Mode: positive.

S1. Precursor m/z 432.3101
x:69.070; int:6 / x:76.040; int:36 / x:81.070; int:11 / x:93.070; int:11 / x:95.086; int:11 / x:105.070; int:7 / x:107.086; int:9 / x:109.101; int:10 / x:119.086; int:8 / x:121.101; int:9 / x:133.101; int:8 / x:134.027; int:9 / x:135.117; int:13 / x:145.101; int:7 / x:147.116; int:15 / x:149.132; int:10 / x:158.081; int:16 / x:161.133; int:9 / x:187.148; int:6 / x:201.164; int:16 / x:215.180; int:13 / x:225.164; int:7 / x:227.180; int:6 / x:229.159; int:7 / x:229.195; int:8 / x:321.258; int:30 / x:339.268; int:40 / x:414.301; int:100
Neutral formula C26H43NO5 ([M+H-H2O]+); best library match Glycoursodeoxycholic acid, SMILES C1C(O)CCC2(C)C1CC(O)C1C2CCC2(C)C(C(C)CCC(=O)NCC(=O)O)CCC12. Stereochemistry is not determined. Compound class: Lipids and lipid-like molecules / Steroids and steroid derivatives. tR 4.1 min.
Peaks:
- 414.301 = C26H40NO3+ loss of H2O
- 339.268 = C24H35O+ loss of C2H7NO3
- 321.258 = C24H33+
- 229.195 = C17H25+
- 229.159 = C16H21O+
- 227.180 = C17H23+
- 215.180 = C16H23+
- 201.164 = C15H21+
- 187.148 = C14H19+
- 161.133 = C12H17+
- 158.081 = C7H12NO3+
- 149.132 = C11H17+
- 147.116 = C11H15+
- 145.101 = C11H13+
- 135.117 = C10H15+
- 133.101 = C10H13+
- 121.101 = C9H13+
- 119.086 = C9H11+
- 109.101 = C8H13+
- 107.086 = C8H11+
- 105.070 = C8H9+
- 95.086 = C7H11+
- 93.070 = C7H9+
- 81.070 = C6H9+
- 76.040 = C2H6NO2+

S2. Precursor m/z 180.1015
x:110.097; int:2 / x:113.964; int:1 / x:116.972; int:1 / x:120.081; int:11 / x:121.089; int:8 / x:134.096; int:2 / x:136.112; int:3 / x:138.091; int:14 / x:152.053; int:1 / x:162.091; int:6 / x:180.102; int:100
The ion is C10H14NO2+. (p = 0.99). tR 4.2 min.
Peaks:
- 180.102 = C10H14NO2+ precursor
- 162.091 = C10H12NO+ loss of H2O
- 138.091 = C8H12NO+ loss of C2H2O
- 136.112 = C9H14N+ loss of CO2
- 134.096 = C9H12N+ loss of CH2O2
- 121.089 = C8H11N+•
- 120.081 = C8H10N+ loss of C2H4O2
- 110.097 = C7H12N+ loss of C3H2O2

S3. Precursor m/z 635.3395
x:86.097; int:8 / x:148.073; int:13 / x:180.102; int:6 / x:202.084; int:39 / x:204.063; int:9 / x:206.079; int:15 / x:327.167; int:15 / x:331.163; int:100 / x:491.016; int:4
Not annotated. tR 3.8 min.

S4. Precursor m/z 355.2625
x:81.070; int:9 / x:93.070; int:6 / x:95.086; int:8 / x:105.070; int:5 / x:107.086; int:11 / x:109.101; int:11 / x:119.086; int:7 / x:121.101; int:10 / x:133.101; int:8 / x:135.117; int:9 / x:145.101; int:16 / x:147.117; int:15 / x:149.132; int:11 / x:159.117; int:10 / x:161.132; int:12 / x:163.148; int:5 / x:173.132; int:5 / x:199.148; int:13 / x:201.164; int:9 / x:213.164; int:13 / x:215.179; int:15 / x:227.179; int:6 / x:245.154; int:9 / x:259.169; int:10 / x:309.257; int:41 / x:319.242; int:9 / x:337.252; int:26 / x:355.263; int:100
The ion is C24H35O2+. Class: Steroids and steroid derivatives. May be an in-source fragment. (p = 1.00). tR 4.5 min.
Peaks:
- 355.263 = C24H35O2+ precursor
- 337.252 = C24H33O+ loss of H2O
- 319.242 = C24H31+ loss of 2 H2O
- 309.257 = C23H33+ loss of CH2O2
- 259.169 = C17H23O2+ loss of C7H12
- 245.154 = C16H21O2+
- 227.179 = C17H23+
- 215.179 = C16H23+
- 213.164 = C16H21+
- 201.164 = C15H21+
- 199.148 = C15H19+
- 173.132 = C13H17+
- 163.148 = C12H19+
- 161.132 = C12H17+
- 159.117 = C12H15+
- 149.132 = C11H17+
- 147.117 = C11H15+
- 145.101 = C11H13+
- 135.117 = C10H15+
- 133.101 = C10H13+
- 121.101 = C9H13+
- 119.086 = C9H11+
- 109.101 = C8H13+
- 107.086 = C8H11+
- 105.070 = C8H9+
- 95.086 = C7H11+
- 93.070 = C7H9+
- 81.070 = C6H9+

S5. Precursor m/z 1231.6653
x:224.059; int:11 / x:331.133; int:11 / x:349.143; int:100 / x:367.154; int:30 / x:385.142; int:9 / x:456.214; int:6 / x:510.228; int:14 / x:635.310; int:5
Unknown. tR 4.4 min.

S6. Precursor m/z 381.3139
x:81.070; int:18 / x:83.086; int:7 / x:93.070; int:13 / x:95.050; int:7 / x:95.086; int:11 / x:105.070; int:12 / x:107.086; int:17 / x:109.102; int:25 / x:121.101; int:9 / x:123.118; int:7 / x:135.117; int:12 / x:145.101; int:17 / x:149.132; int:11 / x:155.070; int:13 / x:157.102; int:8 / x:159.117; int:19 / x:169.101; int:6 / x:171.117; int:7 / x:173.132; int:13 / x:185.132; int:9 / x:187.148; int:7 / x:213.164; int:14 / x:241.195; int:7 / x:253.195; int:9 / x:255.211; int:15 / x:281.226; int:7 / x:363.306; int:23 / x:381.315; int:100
The ion is C27H41O+. Class: Steroids and steroid derivatives. May be an in-source fragment. (p = 1.00). tR 4.4 min.
Peaks:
- 381.315 = C27H41O+ precursor
- 363.306 = C27H39+ loss of H2O
- 281.226 = C21H29+
- 255.211 = C19H27+
- 253.195 = C19H25+
- 241.195 = C18H25+
- 213.164 = C16H21+
- 187.148 = C14H19+
- 185.132 = C14H17+
- 173.132 = C13H17+
- 171.117 = C13H15+
- 169.101 = C13H13+
- 159.117 = C12H15+
- 157.102 = C12H13+
- 149.132 = C11H17+
- 145.101 = C11H13+
- 135.117 = C10H15+
- 121.101 = C9H13+
- 109.102 = C8H13+
- 107.086 = C8H11+
- 105.070 = C8H9+
- 95.086 = C7H11+
- 95.050 = C6H7O+
- 93.070 = C7H9+
- 83.086 = C6H11+
- 81.070 = C6H9+

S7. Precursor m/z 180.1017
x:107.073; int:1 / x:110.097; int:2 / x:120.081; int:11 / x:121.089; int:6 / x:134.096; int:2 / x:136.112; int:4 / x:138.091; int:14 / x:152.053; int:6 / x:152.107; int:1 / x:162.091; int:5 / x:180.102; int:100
The ion is C10H14NO2+. May be an in-source fragment. (p = 0.99). tR 4.0 min.
Peaks:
- 180.102 = C10H14NO2+ precursor
- 162.091 = C10H12NO+ loss of H2O
- 152.107 = C9H14NO+ loss of CO
- 138.091 = C8H12NO+ loss of C2H2O
- 136.112 = C9H14N+ loss of CO2
- 134.096 = C9H12N+ loss of CH2O2
- 121.089 = C8H11N+•
- 120.081 = C8H10N+ loss of C2H4O2
- 110.097 = C7H12N+ loss of C3H2O2

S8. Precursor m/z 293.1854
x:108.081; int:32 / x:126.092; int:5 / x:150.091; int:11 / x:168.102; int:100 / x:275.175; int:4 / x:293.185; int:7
The ion is C16H25N2O3+. (p = 0.98). tR 4.0 min.
Peaks:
- 293.185 = C16H25N2O3+ precursor
- 275.175 = C16H23N2O2+ loss of H2O
- 168.102 = C9H14NO2+
- 150.091 = C9H12NO+
- 126.092 = C7H12NO+
- 108.081 = C7H10N+

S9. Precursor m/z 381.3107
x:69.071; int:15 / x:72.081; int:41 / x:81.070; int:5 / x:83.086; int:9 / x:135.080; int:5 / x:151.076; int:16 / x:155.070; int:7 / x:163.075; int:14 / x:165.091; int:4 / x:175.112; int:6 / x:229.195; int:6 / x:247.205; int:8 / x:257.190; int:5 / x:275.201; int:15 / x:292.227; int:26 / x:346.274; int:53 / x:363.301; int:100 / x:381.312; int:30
The ion is C22H41N2O3+. (p = 0.98). tR 4.1 min.
Peaks:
- 381.312 = C22H41N2O3+ precursor
- 363.301 = C22H39N2O2+ loss of H2O
- 346.274 = C22H36NO2+ loss of H2O + NH3
- 292.227 = C18H30NO2+ loss of C4H11NO
- 247.205 = C17H27O+
- 175.112 = C12H15O+
- 165.091 = C10H13O2+
- 163.075 = C10H11O2+
- 155.070 = C8H11O3+
- 151.076 = C9H11O2+
- 135.080 = C9H11O+
- 83.086 = C6H11+
- 81.070 = C6H9+
- 72.081 = C4H10N+
- 69.071 = C5H9+

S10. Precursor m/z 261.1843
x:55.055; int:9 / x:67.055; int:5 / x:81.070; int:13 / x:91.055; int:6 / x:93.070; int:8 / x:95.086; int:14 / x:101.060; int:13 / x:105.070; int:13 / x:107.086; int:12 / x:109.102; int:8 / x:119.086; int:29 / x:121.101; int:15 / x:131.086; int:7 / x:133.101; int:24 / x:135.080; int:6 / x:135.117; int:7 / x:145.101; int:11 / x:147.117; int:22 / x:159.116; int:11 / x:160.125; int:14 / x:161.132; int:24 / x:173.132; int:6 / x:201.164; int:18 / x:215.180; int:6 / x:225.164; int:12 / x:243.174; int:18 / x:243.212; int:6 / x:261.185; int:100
The ion is C17H25O2+. (p = 1.00). tR 4.5 min.
Peaks:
- 261.185 = C17H25O2+ precursor
- 243.174 = C17H23O+ loss of H2O
- 225.164 = C17H21+ loss of 2 H2O
- 215.180 = C16H23+ loss of CH2O2
- 201.164 = C15H21+ loss of C2H4O2
- 173.132 = C13H17+ loss of C4H8O2
- 161.132 = C12H17+
- 160.125 = C12H16+•
- 159.116 = C12H15+
- 147.117 = C11H15+
- 145.101 = C11H13+
- 135.117 = C10H15+
- 135.080 = C9H11O+
- 133.101 = C10H13+
- 131.086 = C10H11+
- 121.101 = C9H13+
- 119.086 = C9H11+
- 109.102 = C8H13+
- 107.086 = C8H11+
- 105.070 = C8H9+
- 101.060 = C5H9O2+
- 95.086 = C7H11+
- 93.070 = C7H9+
- 91.055 = C7H7+
- 81.070 = C6H9+
- 67.055 = C5H7+
- 55.055 = C4H7+

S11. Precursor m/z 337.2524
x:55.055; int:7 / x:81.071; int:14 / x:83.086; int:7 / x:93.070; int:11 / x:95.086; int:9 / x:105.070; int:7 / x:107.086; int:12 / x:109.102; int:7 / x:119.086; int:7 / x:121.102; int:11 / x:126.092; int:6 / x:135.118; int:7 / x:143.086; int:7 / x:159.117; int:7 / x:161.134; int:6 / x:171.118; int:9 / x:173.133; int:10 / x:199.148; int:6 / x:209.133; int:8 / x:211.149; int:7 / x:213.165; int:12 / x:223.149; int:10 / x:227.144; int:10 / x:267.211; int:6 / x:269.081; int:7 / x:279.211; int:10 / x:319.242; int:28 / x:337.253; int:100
Precursor ion composition C24H33O+; no structure assigned. tR 3.5 min.
Peaks:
- 337.253 = C24H33O+ precursor
- 319.242 = C24H31+ loss of H2O
- 279.211 = C21H27+ loss of C3H6O
- 267.211 = C20H27+ loss of C4H6O
- 227.144 = C16H19O+
- 223.149 = C17H19+
- 213.165 = C16H21+
- 211.149 = C16H19+
- 209.133 = C16H17+
- 199.148 = C15H19+
- 173.133 = C13H17+
- 171.118 = C13H15+
- 161.134 = C12H17+
- 159.117 = C12H15+
- 143.086 = C11H11+
- 135.118 = C10H15+
- 121.102 = C9H13+
- 119.086 = C9H11+
- 109.102 = C8H13+
- 107.086 = C8H11+
- 105.070 = C8H9+
- 95.086 = C7H11+
- 93.070 = C7H9+
- 83.086 = C6H11+
- 81.071 = C6H9+
- 55.055 = C4H7+

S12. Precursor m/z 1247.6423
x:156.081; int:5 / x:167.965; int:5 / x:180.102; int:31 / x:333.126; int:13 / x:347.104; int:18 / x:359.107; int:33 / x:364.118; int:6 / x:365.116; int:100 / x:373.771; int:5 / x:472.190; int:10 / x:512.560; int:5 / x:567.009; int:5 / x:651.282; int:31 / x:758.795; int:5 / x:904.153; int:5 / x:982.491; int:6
Unassigned. tR 4.4 min.

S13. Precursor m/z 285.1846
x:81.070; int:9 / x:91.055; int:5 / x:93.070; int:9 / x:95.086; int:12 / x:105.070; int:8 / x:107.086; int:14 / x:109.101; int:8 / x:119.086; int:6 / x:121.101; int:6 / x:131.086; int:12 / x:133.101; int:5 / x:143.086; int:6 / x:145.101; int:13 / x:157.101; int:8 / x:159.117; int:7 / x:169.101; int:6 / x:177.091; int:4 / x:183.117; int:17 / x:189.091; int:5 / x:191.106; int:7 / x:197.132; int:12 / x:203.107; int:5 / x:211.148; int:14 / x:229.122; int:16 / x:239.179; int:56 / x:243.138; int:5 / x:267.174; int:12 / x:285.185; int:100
The ion is C19H25O2+. (p = 1.00). tR 3.3 min.
Peaks:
- 285.185 = C19H25O2+ precursor
- 267.174 = C19H23O+ loss of H2O
- 243.138 = C16H19O2+ loss of C3H6
- 239.179 = C18H23+ loss of CH2O2
- 229.122 = C15H17O2+ loss of C4H8
- 211.148 = C16H19+ loss of C3H6O2
- 203.107 = C13H15O2+ loss of C6H10
- 197.132 = C15H17+ loss of C4H8O2
- 191.106 = C12H15O2+ loss of C7H10
- 189.091 = C12H13O2+ loss of C7H12
- 183.117 = C14H15+
- 177.091 = C11H13O2+
- 169.101 = C13H13+
- 159.117 = C12H15+
- 157.101 = C12H13+
- 145.101 = C11H13+
- 143.086 = C11H11+
- 133.101 = C10H13+
- 131.086 = C10H11+
- 121.101 = C9H13+
- 119.086 = C9H11+
- 109.101 = C8H13+
- 107.086 = C8H11+
- 105.070 = C8H9+
- 95.086 = C7H11+
- 93.070 = C7H9+
- 91.055 = C7H7+
- 81.070 = C6H9+

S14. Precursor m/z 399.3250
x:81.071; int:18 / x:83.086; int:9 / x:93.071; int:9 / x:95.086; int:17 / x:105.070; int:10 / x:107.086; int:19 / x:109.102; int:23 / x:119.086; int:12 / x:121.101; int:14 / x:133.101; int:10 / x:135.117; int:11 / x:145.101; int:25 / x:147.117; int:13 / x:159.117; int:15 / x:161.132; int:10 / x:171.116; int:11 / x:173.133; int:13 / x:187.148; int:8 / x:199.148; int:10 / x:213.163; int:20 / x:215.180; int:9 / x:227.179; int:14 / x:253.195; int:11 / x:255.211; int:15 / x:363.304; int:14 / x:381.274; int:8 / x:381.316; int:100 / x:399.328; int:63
Level 3: related to the [M+H-2H2O]+ ion of Lithocholic acid, CC(CCC(=O)O)C1CCC2C3CCC4CC(O)CCC4(C)C3CCC12C, with +C3H6O (+58.0419 Da). That gives C27H43O2+. The scaffold is a hypothesis. tR 4.4 min.
Peaks:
- 399.328 = C27H43O2+ precursor
- 381.316 = C27H41O+ loss of H2O
- 255.211 = C19H27+
- 253.195 = C19H25+
- 227.179 = C17H23+
- 215.180 = C16H23+
- 213.163 = C16H21+
- 199.148 = C15H19+
- 187.148 = C14H19+
- 173.133 = C13H17+
- 171.116 = C13H15+
- 161.132 = C12H17+
- 159.117 = C12H15+
- 147.117 = C11H15+
- 145.101 = C11H13+
- 135.117 = C10H15+
- 133.101 = C10H13+
- 121.101 = C9H13+
- 119.086 = C9H11+
- 109.102 = C8H13+
- 107.086 = C8H11+
- 105.070 = C8H9+
- 95.086 = C7H11+
- 93.071 = C7H9+
- 83.086 = C6H11+
- 81.071 = C6H9+

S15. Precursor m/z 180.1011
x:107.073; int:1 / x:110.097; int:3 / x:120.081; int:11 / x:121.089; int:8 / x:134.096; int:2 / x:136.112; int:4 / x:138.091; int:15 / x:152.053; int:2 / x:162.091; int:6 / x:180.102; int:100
The ion is C10H14NO2+. (p = 0.99). tR 3.4 min.
Peaks:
- 180.102 = C10H14NO2+ precursor
- 162.091 = C10H12NO+ loss of H2O
- 138.091 = C8H12NO+ loss of C2H2O
- 136.112 = C9H14N+ loss of CO2
- 134.096 = C9H12N+ loss of CH2O2
- 121.089 = C8H11N+•
- 120.081 = C8H10N+ loss of C2H4O2
- 110.097 = C7H12N+ loss of C3H2O2

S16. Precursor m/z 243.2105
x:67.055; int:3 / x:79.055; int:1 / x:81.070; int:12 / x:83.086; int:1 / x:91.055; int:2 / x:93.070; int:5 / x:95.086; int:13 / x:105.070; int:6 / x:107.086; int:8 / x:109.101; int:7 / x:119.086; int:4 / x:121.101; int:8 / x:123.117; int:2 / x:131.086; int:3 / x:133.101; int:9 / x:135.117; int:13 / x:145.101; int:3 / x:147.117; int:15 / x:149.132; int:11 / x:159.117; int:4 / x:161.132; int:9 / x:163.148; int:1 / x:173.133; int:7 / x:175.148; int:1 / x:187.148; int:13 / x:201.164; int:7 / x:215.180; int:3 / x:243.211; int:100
The ion is C18H27+. (p = 1.00). tR 4.5 min.
Peaks:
- 243.211 = C18H27+ precursor
- 215.180 = C16H23+ loss of C2H4
- 201.164 = C15H21+ loss of C3H6
- 187.148 = C14H19+ loss of C4H8
- 175.148 = C13H19+ loss of C5H8
- 173.133 = C13H17+ loss of C5H10
- 163.148 = C12H19+ loss of C6H8
- 161.132 = C12H17+ loss of C6H10
- 159.117 = C12H15+ loss of C6H12
- 149.132 = C11H17+ loss of C7H10
- 147.117 = C11H15+ loss of C7H12
- 145.101 = C11H13+ loss of C7H14
- 135.117 = C10H15+
- 133.101 = C10H13+
- 131.086 = C10H11+
- 123.117 = C9H15+
- 121.101 = C9H13+
- 119.086 = C9H11+
- 109.101 = C8H13+
- 107.086 = C8H11+
- 105.070 = C8H9+
- 95.086 = C7H11+
- 93.070 = C7H9+
- 91.055 = C7H7+
- 83.086 = C6H11+
- 81.070 = C6H9+
- 79.055 = C6H7+
- 67.055 = C5H7+

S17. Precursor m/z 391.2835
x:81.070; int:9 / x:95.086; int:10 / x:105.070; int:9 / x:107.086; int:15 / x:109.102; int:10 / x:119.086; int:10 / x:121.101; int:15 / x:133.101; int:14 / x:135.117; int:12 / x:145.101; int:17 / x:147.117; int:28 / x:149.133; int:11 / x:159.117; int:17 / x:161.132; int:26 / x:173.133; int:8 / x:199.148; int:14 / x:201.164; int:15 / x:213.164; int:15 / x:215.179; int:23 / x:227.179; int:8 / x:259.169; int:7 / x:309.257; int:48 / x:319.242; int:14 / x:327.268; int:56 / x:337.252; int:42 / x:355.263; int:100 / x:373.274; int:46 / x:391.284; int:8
[M+H]+, C24H38O4, CC(CCC(=O)O)C1CCC2C3CCC4CC(O)CCC4(C)C3CC(=O)C12C, 12-Ketolithocholic acid [level 2]. (Lipids and lipid-like molecules / Steroids and steroid derivatives). tR 4.5 min.
Peaks:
- 391.284 = C24H39O4+ precursor
- 373.274 = C24H37O3+ loss of H2O
- 355.263 = C24H35O2+ loss of 2 H2O
- 337.252 = C24H33O+ loss of 3 H2O
- 327.268 = C23H35O+ loss of CH2O2 + H2O
- 319.242 = C24H31+ loss of H8O4
- 309.257 = C23H33+ loss of CH6O4
- 259.169 = C17H23O2+
- 227.179 = C17H23+
- 215.179 = C16H23+
- 213.164 = C16H21+
- 201.164 = C15H21+
- 199.148 = C15H19+
- 173.133 = C13H17+
- 161.132 = C12H17+
- 159.117 = C12H15+
- 149.133 = C11H17+
- 147.117 = C11H15+
- 145.101 = C11H13+
- 135.117 = C10H15+
- 133.101 = C10H13+
- 121.101 = C9H13+
- 119.086 = C9H11+
- 109.102 = C8H13+
- 107.086 = C8H11+
- 105.070 = C8H9+
- 95.086 = C7H11+

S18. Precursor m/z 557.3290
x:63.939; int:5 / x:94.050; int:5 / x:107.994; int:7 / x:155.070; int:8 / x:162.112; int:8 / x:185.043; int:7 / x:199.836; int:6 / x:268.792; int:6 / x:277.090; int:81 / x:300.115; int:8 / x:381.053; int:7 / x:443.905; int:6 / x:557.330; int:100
Not annotated. tR 4.3 min.

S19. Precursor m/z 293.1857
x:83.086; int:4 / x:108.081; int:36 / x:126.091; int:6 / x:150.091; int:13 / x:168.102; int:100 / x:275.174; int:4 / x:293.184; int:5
The ion is C16H25N2O3+. (p = 0.98). tR 3.5 min.
Peaks:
- 293.184 = C16H25N2O3+ precursor
- 275.174 = C16H23N2O2+ loss of H2O
- 168.102 = C9H14NO2+
- 150.091 = C9H12NO+
- 126.091 = C7H12NO+
- 108.081 = C7H10N+
- 83.086 = C6H11+

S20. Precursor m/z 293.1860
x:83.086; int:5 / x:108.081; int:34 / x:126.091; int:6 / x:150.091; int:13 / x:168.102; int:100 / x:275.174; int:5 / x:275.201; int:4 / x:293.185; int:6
The ion is C16H25N2O3+. (p = 0.98). tR 4.2 min.
Peaks:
- 293.185 = C16H25N2O3+ precursor
- 275.174 = C16H23N2O2+ loss of H2O
- 168.102 = C9H14NO2+
- 150.091 = C9H12NO+
- 126.091 = C7H12NO+
- 108.081 = C7H10N+
- 83.086 = C6H11+

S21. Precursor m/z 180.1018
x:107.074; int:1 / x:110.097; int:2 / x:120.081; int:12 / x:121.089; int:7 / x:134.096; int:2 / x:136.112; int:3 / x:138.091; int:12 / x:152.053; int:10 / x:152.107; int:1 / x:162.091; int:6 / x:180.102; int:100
The ion is C10H14NO2+. (p = 1.00). tR 3.2 min.
Peaks:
- 180.102 = C10H14NO2+ precursor
- 162.091 = C10H12NO+ loss of H2O
- 152.107 = C9H14NO+ loss of CO
- 138.091 = C8H12NO+ loss of C2H2O
- 136.112 = C9H14N+ loss of CO2
- 134.096 = C9H12N+ loss of CH2O2
- 121.089 = C8H11N+•
- 120.081 = C8H10N+ loss of C2H4O2
- 110.097 = C7H12N+ loss of C3H2O2

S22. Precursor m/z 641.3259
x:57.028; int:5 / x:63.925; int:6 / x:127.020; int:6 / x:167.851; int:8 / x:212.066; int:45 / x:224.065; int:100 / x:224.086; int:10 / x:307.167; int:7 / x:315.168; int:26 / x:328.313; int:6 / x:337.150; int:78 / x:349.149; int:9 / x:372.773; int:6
No annotation. tR 4.4 min.

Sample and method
Organism: Homo sapiens
Acquired on: Q Exactive
Time: visit T2
Extract: methanol-water (1:1)
Clinical group: rheumatoid arthritis
Method: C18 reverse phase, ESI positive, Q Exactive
Material: feces
Treatment: anti-inflammatory diet
Data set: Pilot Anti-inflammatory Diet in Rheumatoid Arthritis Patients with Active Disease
